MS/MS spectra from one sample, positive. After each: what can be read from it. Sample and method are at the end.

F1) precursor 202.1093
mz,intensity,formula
67.0294,1,
68.0498,3,
69.0451,1,
79.0293,2,
81.0449,2,
83.0606,1,
92.0495,1,
93.0448,5,C5H5N2+
95.0605,2,
96.0444,1,
107.0604,2,
108.0558,1,
119.0607,3,
120.0559,14,C6H6N3+
121.0644,4,
121.9664,1,
122.0718,3,
124.0874,3,
126.0554,1,
134.0715,4,
135.0669,1,
136.0875,2,
149.0824,2,
161.0823,100,C8H9N4+
162.0871,10,
163.0986,2,
165.0082,1,
175.0987,1,
179.0930,19,
180.0968,2,
181.0035,1,
202.1091,17,precursor
Interpretation: Ion formula C10H12N5+; adduct and structure open. Confidence 1.00. It comes off at 5.9 min.

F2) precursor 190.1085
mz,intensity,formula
67.0295,26,C3H3N2+
68.0499,5,C4H6N+
80.0497,27,C5H6N+
81.0457,6,C4H5N2+
83.0605,8,C4H7N2+
85.0762,4,C4H9N2+
95.0605,5,C5H7N2+
107.0604,13,C6H7N2+
108.0558,22,C5H6N3+
109.0763,10,C6H9N2+
110.0715,11,C5H8N3+
111.0796,5,
111.0919,4,
112.0875,4,
121.9664,23,
122.0717,11,C6H8N3+
123.0808,5,
123.9647,12,
124.0872,21,C6H10N3+
132.0576,4,C7H6N3+
133.0780,4,
134.0716,5,C7H8N3+
144.9822,4,
148.0762,6,
148.0890,19,C8H10N3+
148.9964,4,
149.0824,100,C7H9N4+
150.0693,4,
150.0913,9,
150.1047,8,C8H12N3+
151.0999,8,C7H11N4+
163.1000,6,C8H11N4+
167.0090,10,
173.0826,7,C9H9N4+
175.0984,6,
190.1121,17,
Interpretation: Ion formula C9H12N5+; adduct and structure open. Confidence 0.99. It comes off at 5.9 min.

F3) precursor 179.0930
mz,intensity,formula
68.0498,4,C4H6N+
69.0450,2,
70.0654,1,
81.0449,1,
95.0604,25,C5H7N2+
96.0557,4,
96.0637,2,
97.0397,1,
97.0761,2,
99.0553,2,
110.0714,4,C5H8N3+
112.0871,1,
120.0558,5,C6H6N3+
122.0714,2,
136.0872,2,
137.0825,100,C6H9N4+
138.0664,2,
138.0865,8,
138.1020,2,
139.0981,2,
161.0824,3,
179.0930,16,precursor
Interpretation: Ion C8H11N4O+, likely [M+H]+ of C8H10N4O; structure open. Confidence 0.90. It comes off at 5.9 min.

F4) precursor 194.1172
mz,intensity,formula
56.0500,25,C3H6N+
59.0609,18,
70.0655,23,C4H8N+
83.0605,23,
84.0445,22,C4H6NO+
85.0761,33,
94.0527,14,
95.0615,14,
97.0763,25,
108.0684,20,
109.0765,24,
110.0715,96,
111.0799,44,C7H11O+
111.0931,59,
112.0874,51,
114.1042,17,
122.0714,17,
123.0682,15,
124.0872,69,
134.0716,39,
135.0445,15,C8H7O2+
135.0796,50,C9H11O+
136.0876,41,
137.1095,22,
138.1047,22,
149.0842,18,
149.0971,17,C10H13O+
150.1046,19,
151.1001,100,
152.1073,26,C9H14NO+
152.1204,27,
153.1135,58,
175.0982,35,
176.1060,92,C11H14NO+
177.1150,26,
194.1206,45,
Interpretation: Ion C11H16NO2+, likely [M+H]+ of C11H15NO2; structure open. Confidence 0.72. It comes off at 6.0 min.
Structure candidates for C11H15NO2 [M+H]+, most likely first: 27% Methedrone, CNC(C)C(=O)c1ccc(OC)cc1; 5% 2-amino-1-(4-methoxyphenyl)butan-1-one, CCC(N)C(=O)c1ccc(OC)cc1; 68% other

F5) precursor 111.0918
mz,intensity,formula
54.0343,5,C3H4N+
55.0183,3,
56.0500,2,C3H6N+
58.0656,1,
60.0449,1,
67.0294,1,
68.0498,8,C4H6N+
69.0450,10,C3H5N2+
70.0291,3,
70.0528,49,
70.0654,35,C4H8N+
71.0368,29,
71.0606,8,C3H7N2+
71.0688,1,
72.0446,1,
81.0449,1,
82.0527,2,
83.0605,35,C4H7N2+
84.0558,1,
84.0683,2,
84.0809,1,
85.0761,6,C4H9N2+
86.0237,1,
87.0041,5,
88.0043,3,
89.0021,2,
93.0449,1,
94.0651,3,C6H8N+
95.0604,6,C5H7N2+
96.0556,1,
96.0681,1,
96.0808,2,
97.0096,2,
97.0763,1,
98.0073,1,
111.0918,100,precursor
Interpretation: Ion formula C6H11N2+; adduct and structure open. Confidence 1.00. It comes off at 6.0 min.

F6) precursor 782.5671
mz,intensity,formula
57.0704,2,
60.0812,2,
67.0546,1,
69.0702,1,
71.0732,1,
71.0858,1,
81.0700,2,
83.0856,1,
86.0965,21,C5H12N+
95.0855,2,
109.1015,1,
125.0000,4,
146.9819,26,C2H5NaO4P+
184.0736,100,
185.0771,3,
577.5207,1,
599.5009,2,
600.5037,1,
723.4940,1,
Interpretation: Ion formula C42H82NNaO8P+; adduct and structure open. Class: Glycerophospholipids. Confidence 0.95. It comes off at 6.0 min.

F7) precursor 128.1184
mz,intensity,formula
56.0500,1,
58.0657,2,
59.0609,17,C2H7N2+
60.0449,7,
68.0499,2,
70.0655,57,C4H8N+
71.0688,3,
72.0811,6,C4H10N+
83.0606,6,C4H7N2+
84.0446,3,
84.0558,2,
84.0809,3,
85.0398,1,
85.0762,43,C4H9N2+
86.0601,4,
86.0713,1,
86.0793,2,
86.0965,2,
87.0555,2,
87.0918,3,
88.0757,2,
94.0652,1,
100.0758,1,
100.0867,1,
111.0556,1,
111.0918,100,C6H11N2+
112.0760,2,
112.0951,9,
113.0710,1,
128.1184,15,precursor
Interpretation: Ion formula C6H14N3+; adduct and structure open. Confidence 1.00. It comes off at 6.0 min.
Structure candidates for C6H13N3 [M+H]+, most likely first: 10% 2-(2-methyl-4,5-dihydroimidazol-1-yl)ethanamine, CC1=NCCN1CCN; 90% other

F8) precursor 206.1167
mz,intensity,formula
59.0609,12,
70.0654,16,C4H8N+
81.0457,12,
83.0605,23,
95.0605,18,
97.0762,16,
109.0775,13,
110.0714,16,
111.0931,17,
112.0872,17,
115.9643,16,
122.0715,66,
123.0681,16,
123.0799,36,C8H11O+
123.0920,12,
124.0885,19,
134.0716,16,
136.0889,11,
137.0842,50,
137.0965,13,C9H13O+
147.0813,17,C10H11O+
148.0872,22,
150.0666,34,
150.1049,14,
161.0827,28,
163.0979,64,
164.0955,37,
164.1208,14,
165.0787,12,
165.0921,28,C10H13O2+
165.1159,20,
179.0934,22,
187.0982,34,
188.1060,100,C12H14NO+
189.1119,21,
206.1198,59,precursor
Interpretation: Formula only (level 4): C12H15NO2, [M+H]+. It comes off at 6.1 min.

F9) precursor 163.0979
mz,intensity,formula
54.0343,57,C3H4N+
55.0377,3,
56.0500,5,C3H6N+
68.0498,5,C4H6N+
70.0654,3,
80.0371,2,
80.0496,2,
81.0449,58,C4H5N2+
82.0527,69,
83.0605,28,C4H7N2+
93.0447,2,
95.0604,12,C5H7N2+
96.0557,3,
97.0761,8,C5H9N2+
98.0714,7,C4H8N3+
105.0447,2,
107.0604,7,C6H7N2+
108.0558,3,
109.0761,4,
110.0714,4,
111.0917,3,
113.9638,3,
120.0558,5,C6H6N3+
121.0637,10,
121.0762,6,C7H9N2+
122.0715,100,C6H8N3+
123.0667,11,C5H7N4+
123.0792,63,
124.0868,9,C6H10N3+
136.0871,21,C7H10N3+
138.1029,2,
140.0821,20,
146.0714,4,
147.0661,2,
148.0869,6,
163.0978,68,precursor
Interpretation: Ion formula C8H11N4+; adduct and structure open. Confidence 1.00. It comes off at 6.1 min.

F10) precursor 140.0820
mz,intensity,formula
54.0343,1,
55.0421,2,
56.0499,5,C3H6N+
57.0452,6,C2H5N2+
58.0292,16,C2H4NO+
58.0656,3,
59.0608,4,
68.0498,2,
70.0654,3,
71.0606,4,C3H7N2+
72.0446,2,
72.0810,2,
81.0448,5,C4H5N2+
82.0652,3,
83.0605,3,
84.0445,1,
84.0809,2,
95.0604,4,C5H7N2+
96.0807,2,
97.0761,6,C5H9N2+
98.0713,100,C4H8N3+
98.0962,3,
99.0553,22,C4H7N2O+
99.0746,5,
99.0917,3,
100.0869,4,
111.0917,2,
112.0872,2,
113.0713,1,
113.9638,2,
116.9720,3,
122.0714,58,C6H8N3+
123.0553,2,
123.0748,5,
123.0916,3,
140.0820,53,precursor
Interpretation: Ion formula C6H10N3O+; adduct and structure open. Class: Organonitrogen compounds. Confidence 0.99. It comes off at 6.1 min.

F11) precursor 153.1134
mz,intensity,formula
56.0499,2,
58.0656,2,
59.0608,2,
60.0448,2,
68.0498,3,
69.0450,2,
70.0654,10,C4H8N+
71.0606,4,C3H7N2+
72.0446,2,
72.0810,6,C4H10N+
83.0605,5,C4H7N2+
85.0761,5,C4H9N2+
94.0525,2,
94.0651,2,
95.0604,8,C5H7N2+
96.0808,2,
97.0761,4,C5H9N2+
98.0717,2,
109.0762,5,C6H9N2+
110.0714,29,C5H8N3+
111.0557,2,
111.0793,100,
111.0910,21,C6H11N2+
112.0874,37,C5H10N3+
113.0712,1,
113.0893,2,
113.1072,3,
114.1027,7,C5H12N3+
124.0871,12,C6H10N3+
126.1027,2,
134.0713,3,
135.0793,4,
136.0872,9,C7H10N3+
137.1073,2,
138.0665,2,
153.1134,27,precursor
Interpretation: Ion formula C7H13N4+; adduct and structure open. Confidence 1.00. It comes off at 6.1 min.

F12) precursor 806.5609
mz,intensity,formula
60.0812,3,
67.0545,1,
71.0732,1,
81.0701,2,
86.0965,23,C5H12N+
95.0855,2,
109.1013,1,
125.0000,5,C2H6O4P+
146.9819,23,
184.0735,100,C5H15NO4P+
185.0772,4,
623.5012,2,
625.5135,1,
Interpretation: Lipid PC 38:6 (C46H80NO8P, [M+H]+); chains and positions are not fixed. Confidence 0.96. It comes off at 6.1 min.

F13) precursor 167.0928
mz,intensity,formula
56.0499,2,
59.0608,4,C2H7N2+
68.0498,1,
70.0654,2,
81.0449,2,
82.0652,1,
83.0605,4,
84.0557,2,
84.0809,2,
85.0761,3,
97.0760,2,
98.0713,2,
107.0604,1,
109.0761,6,C6H9N2+
110.0715,2,
111.0918,6,C6H11N2+
112.0872,1,
122.0714,2,
123.0918,1,
124.0871,11,C6H10N3+
125.0823,100,C5H9N4+
126.0663,2,
126.0861,6,
126.1024,3,
150.1026,5,
167.0927,12,precursor
Interpretation: Ion C7H11N4O+, likely [M+H]+ of C7H10N4O; structure open. Class: Organonitrogen compounds. Confidence 0.95. It comes off at 6.1 min.
Structure candidates for C7H10N4O [M+H]+, most likely first: 6% CC(=O)Nc1nc(C)nc(C)n1 (in silico); 5% CC(=O)Nc1nnc(C)c(C)n1 (in silico); 4% N-[6-(methylamino)pyrimidin-4-yl]acetamide, CNc1cc(NC(C)=O)ncn1; 85% other

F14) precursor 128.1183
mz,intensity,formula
56.0500,1,
58.0656,3,
59.0608,18,C2H7N2+
60.0448,8,
68.0498,2,
70.0654,56,C4H8N+
71.0687,3,
72.0810,5,C4H10N+
83.0605,6,C4H7N2+
84.0445,2,
84.0809,3,
85.0397,2,
85.0761,42,C4H9N2+
86.0064,2,
86.0601,3,
86.0717,1,
86.0794,2,
86.0964,2,
87.0552,1,
87.0916,3,
88.0757,2,
100.0758,1,
111.0561,1,
111.0917,100,C6H11N2+
112.0759,1,
112.0950,8,
113.0709,1,
128.1183,14,precursor
Interpretation: Ion formula C6H14N3+; adduct and structure open. Confidence 1.00. It comes off at 6.2 min.
Structure candidates for C6H13N3 [M+H]+, most likely first: 10% 2-(2-methyl-4,5-dihydroimidazol-1-yl)ethanamine, CC1=NCCN1CCN; 90% other

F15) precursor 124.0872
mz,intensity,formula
54.0343,5,C3H4N+
56.0499,10,C3H6N+
58.0656,2,
59.0608,4,
68.0498,5,C4H6N+
69.0451,1,
70.0654,3,
80.0496,3,
81.0448,27,C4H5N2+
82.0526,97,
83.0559,11,
83.0605,47,C4H7N2+
84.0445,1,
84.0557,4,C3H6N3+
84.0638,1,
84.0808,2,
85.0761,3,
86.0840,1,
95.0603,4,C5H7N2+
96.0555,1,
96.0682,6,
97.0761,8,C5H9N2+
107.0604,8,C6H7N2+
108.0807,2,
109.0762,3,
124.0871,100,precursor
Interpretation: Ion formula C6H10N3+; adduct and structure open. Confidence 1.00. It comes off at 6.2 min.

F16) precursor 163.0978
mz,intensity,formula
54.0343,54,C3H4N+
55.0377,2,
56.0499,6,C3H6N+
68.0498,5,C4H6N+
70.0654,3,
80.0369,2,
81.0449,55,C4H5N2+
82.0527,62,
83.0604,27,C4H7N2+
95.0604,13,C5H7N2+
96.0556,3,
97.0761,10,C5H9N2+
98.0713,7,C4H8N3+
105.0447,2,
107.0604,6,C6H7N2+
108.0558,4,
109.0761,3,
110.0716,4,
111.0916,3,
113.9637,4,
120.0557,7,C6H6N3+
121.0637,10,
121.0763,6,C7H9N2+
122.0714,100,C6H8N3+
123.0667,11,C5H7N4+
123.0792,60,
124.0507,3,
124.0869,11,C6H10N3+
131.9742,3,
136.0871,21,C7H10N3+
138.1027,3,
140.0820,19,
146.0713,4,
147.0663,2,
148.0869,7,
163.0978,73,precursor
Interpretation: Ion formula C8H11N4+; adduct and structure open. Confidence 1.00. It comes off at 6.2 min.

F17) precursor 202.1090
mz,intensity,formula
67.0293,1,
68.0498,2,
69.0450,1,
79.0293,3,
81.0449,2,
83.0606,2,
93.0448,5,C5H5N2+
95.0604,2,
96.0443,1,
107.0604,2,
108.0557,1,
109.0762,1,
111.0553,1,
119.0606,3,
120.0558,14,C6H6N3+
121.0644,4,
122.0716,3,
124.0872,3,
134.0714,4,C7H8N3+
135.0666,2,
136.0870,3,
137.0824,1,
138.0552,1,
149.0822,1,
161.0822,100,C8H9N4+
162.0869,10,
162.1026,1,
163.0978,2,
175.0979,2,
179.0928,16,
180.0965,2,
202.1091,19,precursor
Interpretation: Ion formula C10H12N5+; adduct and structure open. Confidence 0.99. It comes off at 6.3 min.

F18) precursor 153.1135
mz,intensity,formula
56.0499,2,
58.0656,2,
59.0608,2,
60.0448,2,
68.0498,4,
69.0450,2,
70.0654,12,C4H8N+
71.0606,4,C3H7N2+
72.0446,2,
72.0810,5,C4H10N+
83.0605,5,C4H7N2+
85.0761,7,C4H9N2+
94.0526,2,
94.0651,1,
95.0604,9,C5H7N2+
96.0807,2,
97.0761,5,C5H9N2+
98.0716,2,
109.0762,5,C6H9N2+
110.0714,31,C5H8N3+
111.0558,2,
111.0793,100,
111.0911,22,C6H11N2+
112.0874,42,C5H10N3+
113.0714,1,
113.0906,2,
113.1074,3,
114.1027,6,C5H12N3+
124.0871,14,C6H10N3+
126.1027,2,
134.0714,3,
135.0793,4,
136.0872,12,C7H10N3+
137.1073,2,
138.0664,2,
153.1134,27,precursor
Interpretation: Ion formula C7H13N4+; adduct and structure open. Confidence 1.00. It comes off at 6.3 min.

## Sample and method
Mass spectrometer: Q-Exactive
Method: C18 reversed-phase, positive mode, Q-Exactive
Run type: blank
Title: Mouse Blood Metabolites
